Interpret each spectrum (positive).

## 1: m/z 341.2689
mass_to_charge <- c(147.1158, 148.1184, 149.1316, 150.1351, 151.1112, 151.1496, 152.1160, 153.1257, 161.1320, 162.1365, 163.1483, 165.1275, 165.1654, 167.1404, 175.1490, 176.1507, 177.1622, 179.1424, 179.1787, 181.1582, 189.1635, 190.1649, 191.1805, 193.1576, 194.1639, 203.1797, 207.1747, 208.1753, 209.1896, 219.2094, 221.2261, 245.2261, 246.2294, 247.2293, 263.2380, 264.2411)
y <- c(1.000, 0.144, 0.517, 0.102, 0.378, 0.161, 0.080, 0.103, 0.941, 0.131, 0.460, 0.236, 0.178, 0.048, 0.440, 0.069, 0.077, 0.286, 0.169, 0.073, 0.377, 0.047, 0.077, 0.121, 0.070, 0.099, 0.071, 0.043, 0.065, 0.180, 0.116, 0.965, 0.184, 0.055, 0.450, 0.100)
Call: [M+H]+ of *OC(CCC)CC(=O)O with * = one 14:1 acyl chain, C20H36O4; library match, given at the level the spectrum supports. Double-bond position and branching are not determined. Observed at 4.5 min.
Fragment ions: 245.2261 C18H29+ (loss of C2H8O4) | 221.2261 C16H29+ | 219.2094 C16H27+ | 209.1896 C14H25O+ | 207.1747 C14H23O+ | 193.1576 C13H21O+ | 181.1582 C12H21O+ | 179.1787 C13H23+ | 179.1424 C12H19O+ | 165.1275 C11H17O+ | 163.1483 C12H19+ | 161.1320 C12H17+ | 151.1112 C10H15O+ | 149.1316 C11H17+ | 147.1158 C11H15+

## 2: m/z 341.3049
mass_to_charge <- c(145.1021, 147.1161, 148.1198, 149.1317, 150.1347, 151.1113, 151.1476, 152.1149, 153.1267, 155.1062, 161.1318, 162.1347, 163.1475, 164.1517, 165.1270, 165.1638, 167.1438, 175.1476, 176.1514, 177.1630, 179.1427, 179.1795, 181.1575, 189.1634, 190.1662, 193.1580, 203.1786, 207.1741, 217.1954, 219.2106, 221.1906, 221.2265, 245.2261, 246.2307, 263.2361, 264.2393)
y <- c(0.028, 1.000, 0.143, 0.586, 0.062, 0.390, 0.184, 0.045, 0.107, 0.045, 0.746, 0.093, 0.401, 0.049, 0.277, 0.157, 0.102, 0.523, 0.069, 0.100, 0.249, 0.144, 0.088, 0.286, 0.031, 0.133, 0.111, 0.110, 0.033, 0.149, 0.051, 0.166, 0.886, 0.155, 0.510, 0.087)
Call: C21H41O3+; most likely C21H40O3 as [M+H]+. No structure assigned. Likely class: Fatty Acyls. Observed at 4.7 min.
Possible structures for C21H40O3 [M+H]+ (probability): 12-propan-2-yloxyoctadec-9-enoic acid, CCCCCCC(CC=CCCCCCCCC(=O)O)OC(C)C: 10% | something else: 90%
Fragment ions: 263.2361 C18H31O+ (loss of C3H10O2) | 245.2261 C18H29+ (loss of C3H12O3) | 221.2265 C16H29+ | 181.1575 C12H21O+ | 179.1795 C13H23+ | 179.1427 C12H19O+ | 177.1630 C13H21+ | 175.1476 C13H19+ | 165.1638 C12H21+ | 165.1270 C11H17O+ | 163.1475 C12H19+ | 161.1318 C12H17+ | 155.1062 C9H15O2+ | 153.1267 C10H17O+ | 151.1476 C11H19+ | 151.1113 C10H15O+ | 149.1317 C11H17+ | 147.1161 C11H15+

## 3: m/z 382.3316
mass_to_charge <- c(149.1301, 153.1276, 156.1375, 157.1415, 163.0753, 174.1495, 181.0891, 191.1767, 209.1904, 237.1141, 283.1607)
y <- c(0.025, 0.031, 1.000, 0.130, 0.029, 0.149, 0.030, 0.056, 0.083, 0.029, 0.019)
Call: The ion is C23H44NO3+. Observed at 4.9 min.
Fragment ions: 209.1904 C14H25O+ | 156.1375 C9H18NO+

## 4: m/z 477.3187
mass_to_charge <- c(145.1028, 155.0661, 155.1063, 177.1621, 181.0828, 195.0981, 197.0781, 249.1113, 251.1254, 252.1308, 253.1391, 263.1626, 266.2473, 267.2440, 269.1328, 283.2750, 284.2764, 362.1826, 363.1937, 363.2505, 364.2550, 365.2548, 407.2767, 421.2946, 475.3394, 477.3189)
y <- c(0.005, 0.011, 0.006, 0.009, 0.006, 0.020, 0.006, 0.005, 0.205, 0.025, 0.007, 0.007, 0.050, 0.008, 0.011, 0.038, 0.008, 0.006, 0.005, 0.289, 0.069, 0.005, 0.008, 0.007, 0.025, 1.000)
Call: C26H46NaO6+; most likely C26H46O6 as [M+Na]+. No structure assigned. Observed at 5.0 min.
Fragment ions: 477.3189 C26H46NaO6+ (precursor) | 363.2505 C20H36NaO4+ | 251.1254 C12H20NaO4+ | 195.0981 C9H16NaO3+

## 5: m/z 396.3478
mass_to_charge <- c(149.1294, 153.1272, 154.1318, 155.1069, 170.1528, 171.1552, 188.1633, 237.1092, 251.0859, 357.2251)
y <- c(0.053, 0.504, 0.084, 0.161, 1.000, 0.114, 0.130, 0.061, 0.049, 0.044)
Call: The ion is C24H46NO3+. Observed at 5.0 min.
Fragment ions: 188.1633 C10H22NO2+ | 170.1528 C10H20NO+ | 155.1069 C9H15O2+ | 153.1272 C10H17O+

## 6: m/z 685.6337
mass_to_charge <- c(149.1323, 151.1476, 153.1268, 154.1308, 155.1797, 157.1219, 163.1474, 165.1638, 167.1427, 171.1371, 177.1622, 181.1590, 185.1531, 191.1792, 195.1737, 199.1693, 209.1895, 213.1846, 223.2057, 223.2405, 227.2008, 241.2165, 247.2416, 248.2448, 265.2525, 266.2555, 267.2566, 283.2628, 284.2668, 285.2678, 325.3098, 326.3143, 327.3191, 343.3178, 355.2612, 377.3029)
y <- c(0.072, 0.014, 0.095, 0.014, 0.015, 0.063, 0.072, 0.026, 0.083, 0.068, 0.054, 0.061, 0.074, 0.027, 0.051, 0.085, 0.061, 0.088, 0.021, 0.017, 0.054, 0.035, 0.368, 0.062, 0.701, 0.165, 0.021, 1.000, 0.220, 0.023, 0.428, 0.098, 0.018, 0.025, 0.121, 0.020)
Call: The ion is C42H85O6+. Likely class: Fatty Acyls. Observed at 5.0 min.
Fragment ions: 325.3098 C21H41O2+ | 283.2628 C18H35O2+ | 265.2525 C18H33O+ | 247.2416 C18H31+ | 227.2008 C14H27O2+ | 213.1846 C13H25O2+ | 209.1895 C14H25O+ | 199.1693 C12H23O2+ | 195.1737 C13H23O+ | 185.1531 C11H21O2+ | 181.1590 C12H21O+ | 171.1371 C10H19O2+ | 167.1427 C11H19O+ | 163.1474 C12H19+ | 157.1219 C9H17O2+ | 153.1268 C10H17O+ | 149.1323 C11H17+

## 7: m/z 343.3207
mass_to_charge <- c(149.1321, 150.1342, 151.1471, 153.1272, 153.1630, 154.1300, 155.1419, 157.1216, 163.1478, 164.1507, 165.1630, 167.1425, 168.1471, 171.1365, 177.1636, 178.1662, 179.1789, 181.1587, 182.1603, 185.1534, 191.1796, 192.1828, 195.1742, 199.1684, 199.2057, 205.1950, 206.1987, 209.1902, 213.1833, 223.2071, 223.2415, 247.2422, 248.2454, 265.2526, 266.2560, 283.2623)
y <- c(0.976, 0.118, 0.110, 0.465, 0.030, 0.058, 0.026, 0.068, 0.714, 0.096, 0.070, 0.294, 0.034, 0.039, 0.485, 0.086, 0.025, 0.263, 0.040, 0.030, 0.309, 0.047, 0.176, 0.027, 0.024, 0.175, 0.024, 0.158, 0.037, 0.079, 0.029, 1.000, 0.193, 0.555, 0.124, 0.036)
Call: C21H43O3+; most likely C21H42O3 as [M+H]+. No structure assigned. Likely class: Fatty Acyls. Observed at 5.0 min.
Fragment ions: 265.2526 C18H33O+ (loss of C3H10O2) | 247.2422 C18H31+ (loss of C3H12O3) | 181.1587 C12H21O+ | 177.1636 C13H21+ | 167.1425 C11H19O+ | 165.1630 C12H21+ | 163.1478 C12H19+ | 157.1216 C9H17O2+ | 153.1272 C10H17O+ | 151.1471 C11H19+ | 149.1321 C11H17+

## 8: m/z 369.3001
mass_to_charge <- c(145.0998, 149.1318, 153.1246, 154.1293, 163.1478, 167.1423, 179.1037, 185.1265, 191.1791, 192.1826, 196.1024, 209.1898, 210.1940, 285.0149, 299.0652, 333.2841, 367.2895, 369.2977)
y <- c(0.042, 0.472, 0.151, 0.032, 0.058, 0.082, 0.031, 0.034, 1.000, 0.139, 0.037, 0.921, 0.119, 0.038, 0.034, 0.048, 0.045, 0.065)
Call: C22H41O4+; most likely C22H40O4 as [M+H]+. No structure assigned. Likely class: Fatty Acyls. Observed at 5.1 min.
Possible structures for C22H40O4 [M+H]+ (probability): 3-[(Z)-tetradec-9-enoyl]oxyoctanoic acid, CCCCC=CCCCCCCCC(=O)OC(CCCCC)CC(=O)O: 30% | 3-[(Z)-tetradec-7-enoyl]oxyoctanoic acid, CCCCCCC=CCCCCCC(=O)OC(CCCCC)CC(=O)O: 26% | 5-[(Z)-tetradec-9-enoyl]oxyoctanoic acid, CCCCC=CCCCCCCCC(=O)OC(CCC)CCCC(=O)O: 4% | something else: 40%
Fragment ions: 369.2977 C22H41O4+ (precursor) | 209.1898 C14H25O+ | 191.1791 C14H23+ | 167.1423 C11H19O+ | 163.1478 C12H19+ | 149.1318 C11H17+

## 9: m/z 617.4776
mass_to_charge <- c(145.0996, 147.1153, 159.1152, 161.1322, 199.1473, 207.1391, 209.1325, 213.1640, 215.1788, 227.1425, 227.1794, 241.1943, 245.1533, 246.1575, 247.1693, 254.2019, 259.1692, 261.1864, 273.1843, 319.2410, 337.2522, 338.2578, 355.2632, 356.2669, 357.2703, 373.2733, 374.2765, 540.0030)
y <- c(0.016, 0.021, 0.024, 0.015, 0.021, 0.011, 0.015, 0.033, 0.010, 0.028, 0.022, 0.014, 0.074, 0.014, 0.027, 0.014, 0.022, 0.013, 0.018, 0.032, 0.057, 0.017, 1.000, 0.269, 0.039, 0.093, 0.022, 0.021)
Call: [M+H]+ of *OC1CCC2(C)C(C1)CC(O)C1C2CC(O)C2(C)C(C(C)CCC(=O)O)CCC12 with * = one 14:1 acyl chain, C38H64O6; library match, given at the level the spectrum supports. The chain is known only by its carbons and double bonds. Observed at 5.3 min.
Fragment ions: 373.2733 C24H37O3+ | 355.2632 C24H35O2+ | 337.2522 C24H33O+ | 319.2410 C24H31+ | 273.1843 C18H25O2+ | 259.1692 C17H23O2+ | 247.1693 C16H23O2+ | 245.1533 C16H21O2+ | 241.1943 C18H25+ | 227.1794 C17H23+ | 227.1425 C16H19O+ | 215.1788 C16H23+ | 213.1640 C16H21+ | 209.1325 C16H17+ | 199.1473 C15H19+ | 161.1322 C12H17+

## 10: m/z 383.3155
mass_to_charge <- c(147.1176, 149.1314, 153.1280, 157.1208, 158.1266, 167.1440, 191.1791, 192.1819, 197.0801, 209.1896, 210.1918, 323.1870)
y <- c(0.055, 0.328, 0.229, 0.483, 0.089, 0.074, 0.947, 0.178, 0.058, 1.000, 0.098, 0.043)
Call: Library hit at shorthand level: *OC(CCCCCC)CC(=O)O with * = one 14:1 acyl chain | C23H42O4 | [M+H]+. Double-bond position and branching are not determined. Observed at 5.4 min.
Fragment ions: 209.1896 C14H25O+ | 191.1791 C14H23+ | 149.1314 C11H17+

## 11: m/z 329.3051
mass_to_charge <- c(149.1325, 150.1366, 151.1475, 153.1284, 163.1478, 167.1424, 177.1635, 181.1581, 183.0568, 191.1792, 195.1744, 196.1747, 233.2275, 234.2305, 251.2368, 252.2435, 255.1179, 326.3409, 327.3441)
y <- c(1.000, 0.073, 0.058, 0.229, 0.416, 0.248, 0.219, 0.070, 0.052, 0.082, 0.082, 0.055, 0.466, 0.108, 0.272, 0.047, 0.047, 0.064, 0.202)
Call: C20H41O3+; most likely C20H40O3 as [M+H]+. No structure assigned. Likely class: Fatty Acyls. Observed at 5.5 min.
Fragment ions: 251.2368 C17H31O+ (loss of C3H10O2) | 177.1635 C13H21+ | 167.1424 C11H19O+ | 163.1478 C12H19+ | 151.1475 C11H19+ | 149.1325 C11H17+

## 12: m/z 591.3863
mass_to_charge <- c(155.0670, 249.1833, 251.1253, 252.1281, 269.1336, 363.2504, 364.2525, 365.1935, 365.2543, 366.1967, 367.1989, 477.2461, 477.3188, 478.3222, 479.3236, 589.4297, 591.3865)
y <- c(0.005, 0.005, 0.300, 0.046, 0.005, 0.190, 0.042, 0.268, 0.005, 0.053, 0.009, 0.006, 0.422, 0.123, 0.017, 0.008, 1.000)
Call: C32H56NaO8+; most likely C32H56O8 as [M+Na]+. No structure assigned. Observed at 5.7 min.
Fragment ions: 591.3865 C32H56NaO8+ (precursor) | 365.1935 C18H30NaO6+ | 363.2504 C20H36NaO4+ | 251.1253 C12H20NaO4+

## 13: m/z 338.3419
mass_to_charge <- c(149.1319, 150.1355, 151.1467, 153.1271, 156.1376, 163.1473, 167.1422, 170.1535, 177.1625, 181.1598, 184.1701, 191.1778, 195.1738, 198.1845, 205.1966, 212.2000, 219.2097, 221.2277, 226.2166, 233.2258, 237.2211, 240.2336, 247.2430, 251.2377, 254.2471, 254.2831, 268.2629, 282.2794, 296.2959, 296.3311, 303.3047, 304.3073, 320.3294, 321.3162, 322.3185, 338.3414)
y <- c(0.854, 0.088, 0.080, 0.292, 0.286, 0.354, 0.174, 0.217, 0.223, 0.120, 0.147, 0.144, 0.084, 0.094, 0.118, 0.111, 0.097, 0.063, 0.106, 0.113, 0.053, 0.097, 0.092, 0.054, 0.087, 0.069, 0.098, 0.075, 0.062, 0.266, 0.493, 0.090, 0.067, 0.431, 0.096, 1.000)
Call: C22H44NO+; most likely C22H43NO as [M+H]+. No structure assigned. Observed at 5.8 min.
Fragment ions: 338.3414 C22H44NO+ (precursor) | 320.3294 C22H42N+ (loss of H2O) | 303.3047 C22H39+ (loss of H2O + NH3) | 296.3311 C20H42N+ (loss of C2H2O) | 282.2794 C18H36NO+ (loss of C4H8) | 268.2629 C17H34NO+ (loss of C5H10) | 254.2831 C17H36N+ (loss of C5H8O) | 254.2471 C16H32NO+ (loss of C6H12) | 237.2211 C16H29O+ | 226.2166 C14H28NO+ | 212.2000 C13H26NO+ | 198.1845 C12H24NO+ | 195.1738 C13H23O+ | 184.1701 C11H22NO+ | 177.1625 C13H21+ | 170.1535 C10H20NO+ | 167.1422 C11H19O+ | 163.1473 C12H19+ | 156.1376 C9H18NO+ | 153.1271 C10H17O+ | 149.1319 C11H17+

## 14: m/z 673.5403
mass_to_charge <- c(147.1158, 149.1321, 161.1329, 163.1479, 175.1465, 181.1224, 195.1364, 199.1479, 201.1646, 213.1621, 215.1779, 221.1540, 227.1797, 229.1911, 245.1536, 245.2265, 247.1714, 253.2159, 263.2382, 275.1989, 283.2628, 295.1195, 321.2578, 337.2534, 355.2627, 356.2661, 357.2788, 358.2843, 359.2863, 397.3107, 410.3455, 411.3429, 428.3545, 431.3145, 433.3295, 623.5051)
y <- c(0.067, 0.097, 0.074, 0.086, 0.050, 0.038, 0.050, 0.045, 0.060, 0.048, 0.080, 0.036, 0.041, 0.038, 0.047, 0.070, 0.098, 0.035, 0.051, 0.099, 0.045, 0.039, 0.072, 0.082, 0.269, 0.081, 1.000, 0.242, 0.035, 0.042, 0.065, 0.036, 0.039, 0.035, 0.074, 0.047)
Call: C42H73O6+; most likely C42H72O6 as [M+H]+. No structure assigned. Likely class: Steroids and steroid derivatives. Observed at 5.9 min.
Fragment ions: 433.3295 C27H45O4+ | 357.2788 C24H37O2+ | 355.2627 C24H35O2+ | 321.2578 C24H33+ | 283.2628 C18H35O2+ | 275.1989 C18H27O2+ | 245.2265 C18H29+ | 245.1536 C16H21O2+ | 227.1797 C17H23+ | 215.1779 C16H23+ | 199.1479 C15H19+ | 163.1479 C12H19+ | 161.1329 C12H17+ | 149.1321 C11H17+ | 147.1158 C11H15+

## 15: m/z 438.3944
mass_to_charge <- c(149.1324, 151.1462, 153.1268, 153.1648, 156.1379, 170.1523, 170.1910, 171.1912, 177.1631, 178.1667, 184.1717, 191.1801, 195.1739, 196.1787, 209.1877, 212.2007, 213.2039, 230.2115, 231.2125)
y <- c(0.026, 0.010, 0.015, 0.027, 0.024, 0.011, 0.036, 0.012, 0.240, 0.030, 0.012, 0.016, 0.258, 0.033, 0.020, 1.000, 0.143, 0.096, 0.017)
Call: The ion is C27H52NO3+. Observed at 6.1 min.
Fragment ions: 230.2115 C13H28NO2+ | 212.2007 C13H26NO+ | 195.1739 C13H23O+ | 177.1631 C13H21+

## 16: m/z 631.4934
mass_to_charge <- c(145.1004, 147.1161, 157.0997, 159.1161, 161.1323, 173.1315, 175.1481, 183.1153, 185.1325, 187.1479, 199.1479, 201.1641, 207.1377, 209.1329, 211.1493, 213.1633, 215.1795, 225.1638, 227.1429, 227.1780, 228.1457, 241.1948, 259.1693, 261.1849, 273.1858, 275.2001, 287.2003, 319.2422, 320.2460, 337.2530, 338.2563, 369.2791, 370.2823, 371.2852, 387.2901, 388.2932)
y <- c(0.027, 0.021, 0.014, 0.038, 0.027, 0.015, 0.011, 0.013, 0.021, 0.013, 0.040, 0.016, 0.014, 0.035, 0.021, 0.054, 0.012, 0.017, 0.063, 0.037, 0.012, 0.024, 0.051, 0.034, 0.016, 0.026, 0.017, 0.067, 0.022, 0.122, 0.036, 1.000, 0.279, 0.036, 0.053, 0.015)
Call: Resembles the [M+H]+ spectrum of *OC1CCC2(C)C(C1)CC(O)C1C2CC(O)C2(C)C(C(C)CCC(=O)O)CCC12 with * = one 14:1 acyl chain (m/z 617.4776); the precursor differs by +CH2. 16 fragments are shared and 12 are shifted. Ion C39H67O6+, neutral C39H66O6. Suggests one more CH2 (methylated form or homolog). Observed at 6.2 min.
Fragment ions: 369.2791 C25H37O2+ | 319.2422 C24H31+ | 287.2003 C19H27O2+ | 275.2001 C18H27O2+ | 261.1849 C17H25O2+ | 259.1693 C17H23O2+ | 241.1948 C18H25+ | 227.1780 C17H23+ | 227.1429 C16H19O+ | 225.1638 C17H21+ | 215.1795 C16H23+ | 213.1633 C16H21+ | 209.1329 C16H17+ | 207.1377 C13H19O2+ | 201.1641 C15H21+ | 199.1479 C15H19+ | 187.1479 C14H19+ | 185.1325 C14H17+ | 175.1481 C13H19+ | 173.1315 C13H17+ | 161.1323 C12H17+ | 159.1161 C12H15+ | 147.1161 C11H15+ | 145.1004 C11H13+

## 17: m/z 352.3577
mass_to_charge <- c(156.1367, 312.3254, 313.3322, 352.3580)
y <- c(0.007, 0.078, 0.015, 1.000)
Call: The ion is C23H46NO+. Observed at 6.4 min.
Fragment ions: 352.3580 C23H46NO+ (precursor) | 312.3254 C20H42NO+ (loss of C3H4)

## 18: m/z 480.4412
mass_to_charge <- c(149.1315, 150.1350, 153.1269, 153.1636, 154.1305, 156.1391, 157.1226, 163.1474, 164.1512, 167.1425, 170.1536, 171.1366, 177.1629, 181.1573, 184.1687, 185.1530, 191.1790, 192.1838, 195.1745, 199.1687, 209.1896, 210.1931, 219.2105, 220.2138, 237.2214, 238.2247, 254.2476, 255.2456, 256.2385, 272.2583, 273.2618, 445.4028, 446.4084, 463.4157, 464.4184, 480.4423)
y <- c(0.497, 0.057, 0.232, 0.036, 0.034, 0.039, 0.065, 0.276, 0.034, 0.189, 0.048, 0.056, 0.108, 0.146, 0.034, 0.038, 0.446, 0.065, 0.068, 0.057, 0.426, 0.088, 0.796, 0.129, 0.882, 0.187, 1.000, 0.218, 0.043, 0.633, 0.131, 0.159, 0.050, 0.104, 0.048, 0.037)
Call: Best ion formula, uncertain: C30H58NO3+. Observed at 6.6 min.
Fragment ions: 480.4423 C30H58NO3+ (precursor) | 445.4028 C30H53O2+ (loss of H2O + NH3) | 272.2583 C16H34NO2+ | 254.2476 C16H32NO+ | 237.2214 C16H29O+ | 219.2105 C16H27+ | 209.1896 C14H25O+ | 199.1687 C12H23O2+ | 195.1745 C13H23O+ | 191.1790 C14H23+ | 181.1573 C12H21O+ | 177.1629 C13H21+ | 170.1536 C10H20NO+ | 167.1425 C11H19O+ | 163.1474 C12H19+ | 157.1226 C9H17O2+ | 153.1269 C10H17O+ | 149.1315 C11H17+

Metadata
MS platform: maXis
Run details: run type: standard; method: LC-MS/MS, maXis Q-ToF, positive mode; material: synthetic acyl ester mixture with fatty acid C14:1
Project: Synthetic mixtures of acyl esters
Tags: acyl esters, lipid
